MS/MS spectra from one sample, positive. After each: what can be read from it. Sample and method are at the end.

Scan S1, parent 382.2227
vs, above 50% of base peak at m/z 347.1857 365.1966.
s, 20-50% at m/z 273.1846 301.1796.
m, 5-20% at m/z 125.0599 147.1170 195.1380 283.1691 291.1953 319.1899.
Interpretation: C20H32NO6+; most likely C20H28O6 as [M+NH4]+. No structure assigned. Confidence 1.00. It comes off at 482 s.
Fragment ions: 125.0599: C7H9O2+; 147.1170: C11H15+; 195.1380: C12H19O2+; 273.1846: C18H25O2+; 283.1691: C19H23O2+ (CH9NO4 lost); 291.1953: C18H27O3+ (C2H5NO3 lost); 301.1796: C19H25O3+ (CH7NO3 lost); 319.1899: C19H27O4+ (CH5NO2 lost); 347.1857: C20H27O5+ (H2O + NH3 lost); 365.1966: C20H29O6+ (NH3 lost)

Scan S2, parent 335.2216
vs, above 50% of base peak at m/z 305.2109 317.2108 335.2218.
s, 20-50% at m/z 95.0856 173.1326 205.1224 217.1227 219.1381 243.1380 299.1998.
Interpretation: Ion formula C20H31O4+; adduct and structure open. Confidence 1.00. It comes off at 484 s.
Fragment ions: 95.0856: C7H11+; 173.1326: C13H17+; 205.1224: C13H17O2+; 217.1227: C14H17O2+; 219.1381: C14H19O2+; 299.1998: C20H27O2+ (2 H2O lost); 305.2109: C19H29O3+ (CH2O lost); 317.2108: C20H29O3+ (H2O lost); 335.2218: precursor

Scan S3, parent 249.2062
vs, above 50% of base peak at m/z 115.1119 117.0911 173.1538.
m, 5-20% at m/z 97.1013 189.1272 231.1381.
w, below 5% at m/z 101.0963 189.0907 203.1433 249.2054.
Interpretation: C13H29O4+; most likely C13H28O4 as [M+H]+. No structure assigned. Confidence 0.99. It comes off at 485 s.
Fragment ions: 97.1013: C7H13+; 101.0963: C6H13O+; 115.1119: C7H15O+; 117.0911: C6H13O2+; 173.1538: C10H21O2+ (C3H8O2 lost); 249.2054: precursor

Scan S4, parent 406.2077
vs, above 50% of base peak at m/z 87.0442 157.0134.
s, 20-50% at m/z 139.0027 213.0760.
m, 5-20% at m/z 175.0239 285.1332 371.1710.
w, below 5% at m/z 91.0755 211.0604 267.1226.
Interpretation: C18H32NO9+; most likely C18H28O9 as [M+NH4]+. No structure assigned. Confidence 0.94. It comes off at 486 s.
Fragment ions: 87.0442: C4H7O2+; 157.0134: C6H5O5+; 175.0239: C6H7O6+; 211.0604: C10H11O5+; 213.0760: C10H13O5+; 285.1332: C14H21O6+; 371.1710: C18H27O8+ (H2O + NH3 lost)

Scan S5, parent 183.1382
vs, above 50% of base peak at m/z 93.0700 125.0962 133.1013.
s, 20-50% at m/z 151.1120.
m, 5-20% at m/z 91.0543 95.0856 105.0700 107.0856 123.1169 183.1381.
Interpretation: Ion formula C11H19O2+; adduct and structure open. Confidence 1.00. It comes off at 489 s.
Fragment ions: 91.0543: C7H7+ (C4H12O2 lost); 93.0700: C7H9+ (C4H10O2 lost); 95.0856: C7H11+ (C4H8O2 lost); 105.0700: C8H9+ (C3H10O2 lost); 107.0856: C8H11+ (C3H8O2 lost); 123.1169: C9H15+ (C2H4O2 lost); 125.0962: C8H13O+ (C3H6O lost); 133.1013: C10H13+ (CH6O2 lost); 151.1120: C10H15O+ (CH4O lost); 183.1381: precursor

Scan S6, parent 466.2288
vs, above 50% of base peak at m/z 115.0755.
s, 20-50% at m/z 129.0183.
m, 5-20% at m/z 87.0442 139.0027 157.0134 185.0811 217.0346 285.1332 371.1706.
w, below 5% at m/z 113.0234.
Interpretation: C20H36NO11+; most likely C20H32O11 as [M+NH4]+. No structure assigned. Confidence 0.99. It comes off at 489 s.
Fragment ions: 87.0442: C4H7O2+; 113.0234: C5H5O3+; 115.0755: C6H11O2+; 129.0183: C5H5O4+; 157.0134: C6H5O5+; 185.0811: C9H13O4+; 217.0346: C8H9O7+; 285.1332: C14H21O6+; 371.1706: C18H27O8+ (C2H9NO3 lost)

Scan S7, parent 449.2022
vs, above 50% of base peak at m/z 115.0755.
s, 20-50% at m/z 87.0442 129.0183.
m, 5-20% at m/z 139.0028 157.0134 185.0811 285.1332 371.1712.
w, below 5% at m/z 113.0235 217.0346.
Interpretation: Ion formula C20H33O11+; adduct and structure open. Confidence 0.95. It comes off at 491 s.
Fragment ions: 87.0442: C4H7O2+; 113.0235: C5H5O3+; 115.0755: C6H11O2+; 129.0183: C5H5O4+; 157.0134: C6H5O5+; 185.0811: C9H13O4+; 217.0346: C8H9O7+; 285.1332: C14H21O6+; 371.1712: C18H27O8+ (C2H6O3 lost)

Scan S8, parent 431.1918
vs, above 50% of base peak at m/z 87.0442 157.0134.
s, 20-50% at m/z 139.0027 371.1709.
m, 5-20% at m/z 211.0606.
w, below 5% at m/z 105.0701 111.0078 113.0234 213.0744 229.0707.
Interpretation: Ion formula C20H31O10+; adduct and structure open. Confidence 0.96. It comes off at 491 s.
Fragment ions: 87.0442: C4H7O2+; 105.0701: C8H9+; 157.0134: C6H5O5+; 211.0606: C10H11O5+; 229.0707: C10H13O6+; 371.1709: C18H27O8+ (C2H4O2 lost)

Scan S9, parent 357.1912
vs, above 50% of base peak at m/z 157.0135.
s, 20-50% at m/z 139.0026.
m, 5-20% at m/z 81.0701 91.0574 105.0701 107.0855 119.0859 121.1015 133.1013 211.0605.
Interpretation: Ion formula C18H29O7+; adduct and structure open. Confidence 0.93. It comes off at 492 s.
Fragment ions: 81.0701: C6H9+; 105.0701: C8H9+; 107.0855: C8H11+; 119.0859: C9H11+; 121.1015: C9H13+; 133.1013: C10H13+; 157.0135: C6H5O5+; 211.0605: C10H11O5+

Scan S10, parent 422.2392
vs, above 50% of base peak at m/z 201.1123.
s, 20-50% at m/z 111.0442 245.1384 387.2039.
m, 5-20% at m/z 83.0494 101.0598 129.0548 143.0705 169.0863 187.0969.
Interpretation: C19H36NO9+; most likely C19H32O9 as [M+NH4]+. No structure assigned. Confidence 0.97. It comes off at 492 s.
Fragment ions: 83.0494: C5H7O+; 101.0598: C5H9O2+; 111.0442: C6H7O2+; 129.0548: C6H9O3+; 143.0705: C7H11O3+; 169.0863: C9H13O3+; 187.0969: C9H15O4+; 201.1123: C10H17O4+; 245.1384: C12H21O5+

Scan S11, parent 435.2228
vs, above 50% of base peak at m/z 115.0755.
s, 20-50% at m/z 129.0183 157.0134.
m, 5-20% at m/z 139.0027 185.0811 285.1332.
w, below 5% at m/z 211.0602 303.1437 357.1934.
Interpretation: C20H35O10+; most likely C20H34O10 as [M+H]+. No structure assigned. Confidence 0.96. It comes off at 496 s.
Fragment ions: 115.0755: C6H11O2+; 129.0183: C5H5O4+; 157.0134: C6H5O5+; 185.0811: C9H13O4+; 285.1332: C14H21O6+

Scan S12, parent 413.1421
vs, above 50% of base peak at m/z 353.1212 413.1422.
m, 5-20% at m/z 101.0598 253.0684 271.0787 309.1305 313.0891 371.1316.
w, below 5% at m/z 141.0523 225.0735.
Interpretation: C17H26NaO10+; most likely C17H26O10 as [M+Na]+. No structure assigned. Likely class: Carboxylic acids and derivatives. Confidence 0.99. It comes off at 497 s.
Fragment ions: 101.0598: C5H9O2+; 141.0523: C5H10NaO3+; 225.0735: C9H14NaO5+; 253.0684: C10H14NaO6+; 271.0787: C10H16NaO7+; 309.1305: C14H22NaO6+; 313.0891: C12H18NaO8+; 353.1212: C15H22NaO8+ (C2H4O2 lost); 371.1316: C15H24NaO9+ (C2H2O lost); 413.1422: precursor

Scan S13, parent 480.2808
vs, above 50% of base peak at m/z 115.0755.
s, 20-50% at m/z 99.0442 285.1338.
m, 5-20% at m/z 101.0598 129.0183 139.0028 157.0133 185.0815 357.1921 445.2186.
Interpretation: C22H42NO10+; most likely C22H38O10 as [M+NH4]+. No structure assigned. Confidence 0.96. It comes off at 498 s.
Fragment ions: 99.0442: C5H7O2+; 101.0598: C5H9O2+; 115.0755: C6H11O2+; 129.0183: C5H5O4+; 157.0133: C6H5O5+; 185.0815: C9H13O4+

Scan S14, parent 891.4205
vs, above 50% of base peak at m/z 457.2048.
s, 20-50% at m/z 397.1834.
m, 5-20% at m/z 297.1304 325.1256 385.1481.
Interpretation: C40H68NaO20+; most likely C20H34O10 as [2M+Na]+. No structure assigned. Another ion of the same compound would help confirm this. Confidence 0.90. It comes off at 500 s.
Fragment ions: 297.1304: C13H22NaO6+; 325.1256: C14H22NaO7+; 385.1481: C16H26NaO9+; 397.1834: C18H30NaO8+; 457.2048: C20H34NaO10+

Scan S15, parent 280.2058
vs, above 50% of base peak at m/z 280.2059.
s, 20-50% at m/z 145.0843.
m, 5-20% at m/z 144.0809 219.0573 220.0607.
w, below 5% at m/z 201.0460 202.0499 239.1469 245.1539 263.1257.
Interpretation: Unassigned. It comes off at 501 s.

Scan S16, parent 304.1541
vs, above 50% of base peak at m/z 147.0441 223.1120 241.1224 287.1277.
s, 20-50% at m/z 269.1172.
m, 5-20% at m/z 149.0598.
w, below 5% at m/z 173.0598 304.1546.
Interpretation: C17H22NO4+; most likely C17H18O4 as [M+NH4]+. No structure assigned. Confidence 0.96. It comes off at 502 s.
Fragment ions: 147.0441: C9H7O2+; 149.0598: C9H9O2+; 173.0598: C11H9O2+; 223.1120: C16H15O+ (CH7NO3 lost); 241.1224: C16H17O2+ (CH5NO2 lost); 269.1172: C17H17O3+ (H2O + NH3 lost); 287.1277: C17H19O4+ (NH3 lost); 304.1546: precursor

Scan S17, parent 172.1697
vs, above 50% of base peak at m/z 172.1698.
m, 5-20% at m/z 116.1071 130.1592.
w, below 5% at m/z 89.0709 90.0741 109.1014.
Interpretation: C10H22NO+; most likely C10H21NO as [M+H]+. No structure assigned. Confidence 0.98. It comes off at 502 s.
Structure candidates for C10H21NO [M+H]+, most likely first: 17% N,N-Dibutylacetamide, CCCCN(CCCC)C(C)=O; 83% other
Fragment ions: 109.1014: C8H13+ (C2H9NO lost); 116.1071: C6H14NO+ (C4H8 lost); 130.1592: C8H20N+ (C2H2O lost); 172.1698: precursor

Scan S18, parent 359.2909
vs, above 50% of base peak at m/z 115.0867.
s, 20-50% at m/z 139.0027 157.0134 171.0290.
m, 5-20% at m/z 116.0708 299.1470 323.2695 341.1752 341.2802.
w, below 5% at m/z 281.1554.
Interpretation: C19H39N2O4+; most likely C19H38N2O4 as [M+H]+. No structure assigned. Confidence 0.97. It comes off at 503 s.
Fragment ions: 115.0867: C5H11N2O+; 116.0708: C5H10NO2+; 323.2695: C19H35N2O2+ (2 H2O lost); 341.2802: C19H37N2O3+ (H2O lost)

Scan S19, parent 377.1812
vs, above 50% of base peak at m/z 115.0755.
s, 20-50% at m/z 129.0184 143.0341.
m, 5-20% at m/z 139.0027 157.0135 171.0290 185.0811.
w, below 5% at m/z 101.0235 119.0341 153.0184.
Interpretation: Ion formula C17H29O9+; adduct and structure open. Confidence 0.96. It comes off at 505 s.
Fragment ions: 101.0235: C4H5O3+; 115.0755: C6H11O2+; 119.0341: C4H7O4+; 129.0184: C5H5O4+; 143.0341: C6H7O4+; 157.0135: C6H5O5+; 171.0290: C7H7O5+; 185.0811: C9H13O4+

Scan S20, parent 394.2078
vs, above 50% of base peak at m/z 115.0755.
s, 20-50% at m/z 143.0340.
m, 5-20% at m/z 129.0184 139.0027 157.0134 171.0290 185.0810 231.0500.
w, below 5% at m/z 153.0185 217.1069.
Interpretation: C17H32NO9+; most likely C17H28O9 as [M+NH4]+. No structure assigned. Confidence 0.96. It comes off at 505 s.
Fragment ions: 115.0755: C6H11O2+; 129.0184: C5H5O4+; 143.0340: C6H7O4+; 157.0134: C6H5O5+; 171.0290: C7H7O5+; 185.0810: C9H13O4+; 217.1069: C10H17O5+

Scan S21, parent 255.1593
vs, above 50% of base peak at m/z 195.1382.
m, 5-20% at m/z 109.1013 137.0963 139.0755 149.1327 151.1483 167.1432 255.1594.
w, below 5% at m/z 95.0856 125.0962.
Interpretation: Ion formula C14H23O4+; adduct and structure open. Confidence 0.99. It comes off at 506 s.
Fragment ions: 95.0856: C7H11+; 109.1013: C8H13+; 125.0962: C8H13O+; 137.0963: C9H13O+; 139.0755: C8H11O2+; 149.1327: C11H17+; 151.1483: C11H19+; 167.1432: C11H19O+ (C3H4O3 lost); 195.1382: C12H19O2+ (C2H4O2 lost); 255.1594: precursor

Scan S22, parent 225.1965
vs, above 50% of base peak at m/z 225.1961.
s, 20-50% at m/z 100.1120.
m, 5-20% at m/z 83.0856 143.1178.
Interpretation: [M+H]+ of C13H24N2O: Dicyclohexylurea, O=C(NC1CCCCC1)NC1CCCCC1. Confidence 0.98. It comes off at 507 s.
Structure candidates for C13H24N2O [M+H]+, most likely first: 98% Dicyclohexylurea, O=C(NC1CCCCC1)NC1CCCCC1; 2% other
Fragment ions: 83.0856: C6H11+ (piece *C1CCCCC1); 100.1120: C6H14N+ (piece *NC1CCCCC1); 143.1178: C7H15N2O+ (piece *NC(=O)NC1CCCCC1); 225.1961: precursor

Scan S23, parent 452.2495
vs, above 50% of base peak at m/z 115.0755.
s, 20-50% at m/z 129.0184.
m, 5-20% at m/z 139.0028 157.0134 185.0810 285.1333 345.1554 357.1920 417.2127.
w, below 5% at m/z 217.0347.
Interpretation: C20H38NO10+; most likely C20H34O10 as [M+NH4]+. No structure assigned. Likely class: Carboxylic acids and derivatives. Confidence 0.96. It comes off at 511 s.
Fragment ions: 115.0755: C6H11O2+; 129.0184: C5H5O4+; 157.0134: C6H5O5+; 185.0810: C9H13O4+; 357.1920: C18H29O7+ (C2H9NO3 lost); 417.2127: C20H33O9+ (H2O + NH3 lost)

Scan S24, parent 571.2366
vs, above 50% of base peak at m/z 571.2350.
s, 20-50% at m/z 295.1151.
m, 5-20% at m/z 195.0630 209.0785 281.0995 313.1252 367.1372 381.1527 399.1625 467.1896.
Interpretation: C25H40NaO13+; most likely C25H40O13 as [M+Na]+. No structure assigned. Confidence 0.99. It comes off at 517 s.
Structure candidates for C25H40O13 [M+Na]+, most likely first: 8% COC(=O)CC(C)OC(=O)CC(C)OC(=O)CC(C)OC(=O)CC(C)OC(=O)CC(C)OC(=O)CC(C)O (in silico); 5% CCC(O)C(=O)OC(CC)C(=O)OC(CC)C(=O)OC(CC)C(=O)OC(CC)C(=O)OC(CC)C(=O)OC; 87% other
Fragment ions: 195.0630: C8H12NaO4+; 209.0785: C9H14NaO4+; 281.0995: C12H18NaO6+; 295.1151: C13H20NaO6+; 313.1252: C13H22NaO7+; 367.1372: C16H24NaO8+; 381.1527: C17H26NaO8+; 399.1625: C17H28NaO9+; 467.1896: C21H32NaO10+; 571.2350: precursor

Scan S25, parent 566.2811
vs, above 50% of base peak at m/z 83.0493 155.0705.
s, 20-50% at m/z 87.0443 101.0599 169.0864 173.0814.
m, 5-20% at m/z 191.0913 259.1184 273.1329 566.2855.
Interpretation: C25H44NO13+; most likely C25H40O13 as [M+NH4]+. No structure assigned. Likely class: Carboxylic acids and derivatives. Confidence 0.97. It comes off at 518 s.
Fragment ions: 83.0493: C5H7O+; 87.0443: C4H7O2+; 101.0599: C5H9O2+; 155.0705: C8H11O3+; 169.0864: C9H13O3+; 173.0814: C8H13O4+; 191.0913: C8H15O5+; 259.1184: C12H19O6+; 273.1329: C13H21O6+; 566.2855: precursor

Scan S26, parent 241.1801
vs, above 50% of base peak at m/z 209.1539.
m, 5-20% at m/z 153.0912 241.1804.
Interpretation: Ion formula C14H25O3+; adduct and structure open. Confidence 1.00. It comes off at 519 s.
Fragment ions: 153.0912: C9H13O2+ (C5H12O lost); 209.1539: C13H21O2+ (CH4O lost); 241.1804: precursor

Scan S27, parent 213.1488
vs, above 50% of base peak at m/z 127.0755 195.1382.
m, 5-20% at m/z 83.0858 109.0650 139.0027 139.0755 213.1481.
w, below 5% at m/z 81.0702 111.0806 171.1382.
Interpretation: Ion formula C12H21O3+; adduct and structure open. Confidence 1.00. It comes off at 523 s.
Fragment ions: 81.0702: C6H9+; 83.0858: C6H11+; 109.0650: C7H9O+; 111.0806: C7H11O+; 127.0755: C7H11O2+ (C5H10O lost); 139.0755: C8H11O2+ (C4H10O lost); 171.1382: C10H19O2+ (C2H2O lost); 195.1382: C12H19O2+ (H2O lost); 213.1481: precursor

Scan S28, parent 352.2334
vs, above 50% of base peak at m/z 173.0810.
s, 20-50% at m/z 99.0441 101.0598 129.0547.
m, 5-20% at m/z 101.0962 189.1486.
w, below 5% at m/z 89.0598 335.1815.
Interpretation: C16H34NO7+; most likely C16H30O7 as [M+NH4]+. No structure assigned. Confidence 0.98. It comes off at 524 s.
Structure candidates for C16H30O7 [M+NH4]+, most likely first: 18% CCCCOCCOCCOCCOC(=O)CCCC(=O)OC (in silico); 82% other
Fragment ions: 99.0441: C5H7O2+; 101.0598: C5H9O2+; 101.0962: C6H13O+; 129.0547: C6H9O3+; 173.0810: C8H13O4+; 189.1486: C10H21O3+

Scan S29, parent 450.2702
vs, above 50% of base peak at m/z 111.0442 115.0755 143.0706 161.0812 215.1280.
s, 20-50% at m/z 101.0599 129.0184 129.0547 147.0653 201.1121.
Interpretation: C21H40NO9+; most likely C21H36O9 as [M+NH4]+. No structure assigned. Confidence 0.95. It comes off at 526 s.
Fragment ions: 101.0599: C5H9O2+; 111.0442: C6H7O2+; 115.0755: C6H11O2+; 129.0184: C5H5O4+; 129.0547: C6H9O3+; 143.0706: C7H11O3+; 147.0653: C6H11O4+; 161.0812: C7H13O4+; 201.1121: C10H17O4+; 215.1280: C11H19O4+

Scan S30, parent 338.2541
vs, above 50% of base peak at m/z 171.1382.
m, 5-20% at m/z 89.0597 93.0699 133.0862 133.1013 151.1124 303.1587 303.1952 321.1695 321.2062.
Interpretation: C16H36NO6+; most likely C16H32O6 as [M+NH4]+. No structure assigned. Confidence 0.96. It comes off at 527 s.
Structure candidates for C16H32O6 [M+NH4]+, most likely first: 27% 2-[2-[2-(2-hydroxyethoxy)ethoxy]ethoxy]ethyl octanoate, CCCCCCCC(=O)OCCOCCOCCOCCO; 73% other
Fragment ions: 89.0597: C4H9O2+; 93.0699: C7H9+; 133.0862: C6H13O3+; 133.1013: C10H13+; 151.1124: C10H15O+; 171.1382: C10H19O2+

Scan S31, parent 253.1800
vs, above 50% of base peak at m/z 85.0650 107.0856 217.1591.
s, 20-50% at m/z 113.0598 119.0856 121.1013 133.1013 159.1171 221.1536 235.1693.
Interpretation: C15H25O3+; most likely C15H24O3 as [M+H]+. No structure assigned. Confidence 0.96. It comes off at 528 s.
Fragment ions: 85.0650: C5H9O+; 107.0856: C8H11+; 113.0598: C6H9O2+; 119.0856: C9H11+; 121.1013: C9H13+; 133.1013: C10H13+; 159.1171: C12H15+ (C3H10O3 lost); 217.1591: C15H21O+ (2 H2O lost); 221.1536: C14H21O2+ (CH4O lost); 235.1693: C15H23O2+ (H2O lost)

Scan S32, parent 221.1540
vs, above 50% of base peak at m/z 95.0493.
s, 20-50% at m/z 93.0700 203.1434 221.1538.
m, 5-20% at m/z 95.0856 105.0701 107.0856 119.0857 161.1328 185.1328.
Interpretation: Ion formula C14H21O2+; adduct and structure open. Confidence 1.00. It comes off at 531 s.
Fragment ions: 93.0700: C7H9+; 95.0493: C6H7O+; 95.0856: C7H11+; 105.0701: C8H9+; 107.0856: C8H11+; 119.0857: C9H11+; 161.1328: C12H17+ (C2H4O2 lost); 185.1328: C14H17+ (2 H2O lost); 203.1434: C14H19O+ (H2O lost); 221.1538: precursor

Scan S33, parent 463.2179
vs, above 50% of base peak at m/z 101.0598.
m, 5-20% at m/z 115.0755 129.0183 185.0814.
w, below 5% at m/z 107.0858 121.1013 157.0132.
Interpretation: Ion formula C21H35O11+; adduct and structure open. Confidence 0.91. It comes off at 539 s.
Fragment ions: 101.0598: C5H9O2+; 115.0755: C6H11O2+; 129.0183: C5H5O4+; 185.0814: C9H13O4+

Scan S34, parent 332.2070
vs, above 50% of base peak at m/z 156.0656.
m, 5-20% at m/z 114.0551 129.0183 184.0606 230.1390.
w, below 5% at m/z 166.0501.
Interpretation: C16H30NO6+; most likely C16H29NO6 as [M+H]+. No structure assigned. Confidence 0.98. It comes off at 540 s.
Fragment ions: 114.0551: C5H8NO2+; 129.0183: C5H5O4+; 156.0656: C7H10NO3+; 230.1390: C11H20NO4+

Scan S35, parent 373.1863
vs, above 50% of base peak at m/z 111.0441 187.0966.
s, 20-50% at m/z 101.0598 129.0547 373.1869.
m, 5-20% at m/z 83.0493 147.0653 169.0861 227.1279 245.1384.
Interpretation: Ion formula C18H29O8+; adduct and structure open. Confidence 0.96. It comes off at 540 s.
Fragment ions: 83.0493: C5H7O+; 101.0598: C5H9O2+; 111.0441: C6H7O2+; 129.0547: C6H9O3+; 147.0653: C6H11O4+; 169.0861: C9H13O3+; 187.0966: C9H15O4+; 227.1279: C12H19O4+; 245.1384: C12H21O5+; 373.1869: precursor

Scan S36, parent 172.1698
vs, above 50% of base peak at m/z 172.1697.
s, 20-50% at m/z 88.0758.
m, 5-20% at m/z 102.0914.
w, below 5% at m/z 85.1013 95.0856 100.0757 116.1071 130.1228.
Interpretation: C10H22NO+; most likely C10H21NO as [M+H]+. No structure assigned. Confidence 1.00. It comes off at 541 s.
Structure candidates for C10H21NO [M+H]+, most likely first: 20% Decanamide, CCCCCCCCCC(N)=O; 80% other
Fragment ions: 85.1013: C6H13+ (C4H9NO lost); 88.0758: C4H10NO+ (C6H12 lost); 100.0757: C5H10NO+ (C5H12 lost); 102.0914: C5H12NO+ (C5H10 lost); 116.1071: C6H14NO+ (C4H8 lost); 172.1697: precursor

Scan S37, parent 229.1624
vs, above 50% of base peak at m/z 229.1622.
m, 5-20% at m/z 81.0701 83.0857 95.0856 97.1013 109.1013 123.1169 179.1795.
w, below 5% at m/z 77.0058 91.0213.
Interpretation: C13H25OS+; most likely C13H24OS as [M+H]+. No structure assigned. Confidence 0.91. It comes off at 543 s.
Fragment ions: 77.0058: C2H5OS+; 81.0701: C6H9+; 83.0857: C6H11+; 91.0213: C3H7OS+; 95.0856: C7H11+; 97.1013: C7H13+; 109.1013: C8H13+; 123.1169: C9H15+; 179.1795: C13H23+ (H2OS lost); 229.1622: precursor

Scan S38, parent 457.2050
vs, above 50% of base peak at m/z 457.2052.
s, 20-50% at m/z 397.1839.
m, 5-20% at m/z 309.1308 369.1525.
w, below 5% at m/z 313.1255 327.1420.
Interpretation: C20H34NaO10+; most likely C20H34O10 as [M+Na]+. No structure assigned. Confidence 0.95. It comes off at 544 s.
Fragment ions: 309.1308: C14H22NaO6+; 313.1255: C13H22NaO7+; 327.1420: C14H24NaO7+; 369.1525: C16H26NaO8+ (C4H8O2 lost); 397.1839: C18H30NaO8+ (C2H4O2 lost); 457.2052: precursor

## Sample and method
Species named by the depositors: Coral reef
Setting: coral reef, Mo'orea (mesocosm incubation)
Material: seawater exudate (dissolved organic matter)
Dataset: IIN - Coral Reef Metabolites Moorea
